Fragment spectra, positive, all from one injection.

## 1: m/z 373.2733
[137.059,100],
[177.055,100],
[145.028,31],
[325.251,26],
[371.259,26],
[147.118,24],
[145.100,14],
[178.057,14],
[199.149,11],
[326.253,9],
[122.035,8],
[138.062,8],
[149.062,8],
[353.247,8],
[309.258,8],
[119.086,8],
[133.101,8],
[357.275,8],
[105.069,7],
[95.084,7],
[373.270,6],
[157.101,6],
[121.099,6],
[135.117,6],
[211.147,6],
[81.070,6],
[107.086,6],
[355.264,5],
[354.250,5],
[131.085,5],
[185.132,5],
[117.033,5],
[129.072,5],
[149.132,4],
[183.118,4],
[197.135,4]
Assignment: Composition C24H37O3+; not identified further. (p = 1.00). Observed at 231 s.
Structure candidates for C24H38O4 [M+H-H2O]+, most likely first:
- 12-Ketolithocholic acid, CC(CCC(=O)O)C1CCC2C3CCC4CC(O)CCC4(C)C3CC(=O)C12C, p=16%
- 7beta-Hydroxy-12-oxo-5beta-cholan-24-oic Acid, CC(CCC(=O)O)C1CCC2C3C(O)CC4CCCCC4(C)C3CC(=O)C12C, p=3%
- other, p=81%
Peak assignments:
- 81.070 C6H9+
- 105.069 C8H9+
- 107.086 C8H11+
- 117.033 C8H5O+
- 119.086 C9H11+
- 131.085 C10H11+
- 133.101 C10H13+
- 135.117 C10H15+
- 137.059 C8H9O2+
- 145.028 C9H5O2+
- 147.118 C11H15+
- 149.132 C11H17+
- 157.101 C12H13+
- 177.055 C10H9O3+
- 183.118 C14H15+
- 199.149 C15H19+
- 309.258 C23H33+ loss of CH2O2 + H2O
- 355.264 C24H35O2+ loss of H2O
- 373.270 C24H37O3+ precursor

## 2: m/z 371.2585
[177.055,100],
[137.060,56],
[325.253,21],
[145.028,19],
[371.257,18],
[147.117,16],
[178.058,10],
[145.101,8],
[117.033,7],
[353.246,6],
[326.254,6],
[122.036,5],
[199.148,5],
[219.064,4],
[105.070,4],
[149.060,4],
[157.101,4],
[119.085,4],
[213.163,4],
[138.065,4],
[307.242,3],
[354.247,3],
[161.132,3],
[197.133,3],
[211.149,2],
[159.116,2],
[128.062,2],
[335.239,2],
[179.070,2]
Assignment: Composition C24H35O3+; not identified further. (p = 0.98). Observed at 233 s.
Peak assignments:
- 117.033 C8H5O+
- 137.060 C8H9O2+
- 145.028 C9H5O2+
- 145.101 C11H13+
- 147.117 C11H15+
- 177.055 C10H9O3+
- 199.148 C15H19+
- 325.253 C23H33O+ loss of CH2O2
- 371.257 C24H35O3+ precursor

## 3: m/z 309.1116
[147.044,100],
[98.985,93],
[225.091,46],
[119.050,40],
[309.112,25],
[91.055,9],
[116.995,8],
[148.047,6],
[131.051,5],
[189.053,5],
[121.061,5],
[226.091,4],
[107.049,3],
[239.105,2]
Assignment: Ion C19H17O4+, likely [M+H]+ of C19H16O4; structure open. (p = 0.97). Observed at 238 s.
Structure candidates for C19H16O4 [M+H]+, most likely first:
- Bisdemethoxycurcumin, O=C(C=Cc1ccc(O)cc1)CC(=O)C=Cc1ccc(O)cc1, p=17%
- 5-hydroxy-1,7-bis(3-hydroxyphenyl)hepta-1,4,6-trien-3-one, O=C(C=Cc1cccc(O)c1)C=C(O)C=Cc1cccc(O)c1, p=5%
- other, p=78%
Peak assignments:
- 91.055 C7H7+
- 119.050 C8H7O+
- 147.044 C9H7O2+
- 225.091 C15H13O2+ loss of C4H4O2
- 309.112 C19H17O4+ precursor

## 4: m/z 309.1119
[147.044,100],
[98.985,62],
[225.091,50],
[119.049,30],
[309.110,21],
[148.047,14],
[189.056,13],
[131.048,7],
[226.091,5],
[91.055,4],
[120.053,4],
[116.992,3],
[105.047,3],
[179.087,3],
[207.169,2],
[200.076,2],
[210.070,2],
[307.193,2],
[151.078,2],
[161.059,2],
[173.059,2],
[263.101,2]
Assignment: Ion C19H17O4+, likely [M+H]+ of C19H16O4; structure open. (p = 0.96). Observed at 239 s.
Structure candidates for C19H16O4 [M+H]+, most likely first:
- Bisdemethoxycurcumin, O=C(C=Cc1ccc(O)cc1)CC(=O)C=Cc1ccc(O)cc1, p=17%
- 5-hydroxy-1,7-bis(3-hydroxyphenyl)hepta-1,4,6-trien-3-one, O=C(C=Cc1cccc(O)c1)C=C(O)C=Cc1cccc(O)c1, p=5%
- other, p=78%
Peak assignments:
- 91.055 C7H7+
- 119.049 C8H7O+
- 147.044 C9H7O2+
- 225.091 C15H13O2+ loss of C4H4O2
- 309.110 C19H17O4+ precursor

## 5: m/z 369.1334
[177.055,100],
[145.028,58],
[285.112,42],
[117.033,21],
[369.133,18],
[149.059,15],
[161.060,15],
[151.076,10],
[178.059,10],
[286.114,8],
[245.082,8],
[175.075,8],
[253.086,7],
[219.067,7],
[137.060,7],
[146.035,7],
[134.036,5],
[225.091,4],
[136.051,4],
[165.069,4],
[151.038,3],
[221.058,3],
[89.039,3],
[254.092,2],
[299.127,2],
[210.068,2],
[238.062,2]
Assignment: curcumin, C21H20O6, [M+H]+, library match (level 2). SMILES COc1cc(C=CC(=O)CC(=O)C=Cc2ccc(O)c(OC)c2)ccc1O Alternative with the same formula: COc1cc(C=CC(=O)C=C(O)C=Cc2ccc(O)c(OC)c2)ccc1O. Compound class: Phenylpropanoids and polyketides / Diarylheptanoids. Observed at 240 s.
Peak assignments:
- 89.039 C7H5+
- 117.033 C8H5O+
- 137.060 C8H9O2+
- 145.028 C9H5O2+
- 149.059 C9H9O2+
- 151.076 C9H11O2+
- 161.060 C10H9O2+
- 165.069 C13H9+
- 175.075 C11H11O2+
- 177.055 C10H9O3+
- 225.091 C15H13O2+
- 245.082 C14H13O4+
- 253.086 C16H13O3+
- 285.112 C17H17O4+ loss of C4H4O2
- 369.133 C21H21O6+ precursor

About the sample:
Species: Homo sapiens
Mass spectrometer: maXis
Preparation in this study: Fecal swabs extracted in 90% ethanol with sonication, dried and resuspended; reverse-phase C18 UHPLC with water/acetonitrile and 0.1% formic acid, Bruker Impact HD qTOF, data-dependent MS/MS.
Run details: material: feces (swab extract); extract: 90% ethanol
Title: AMG 500 09202016
Accession: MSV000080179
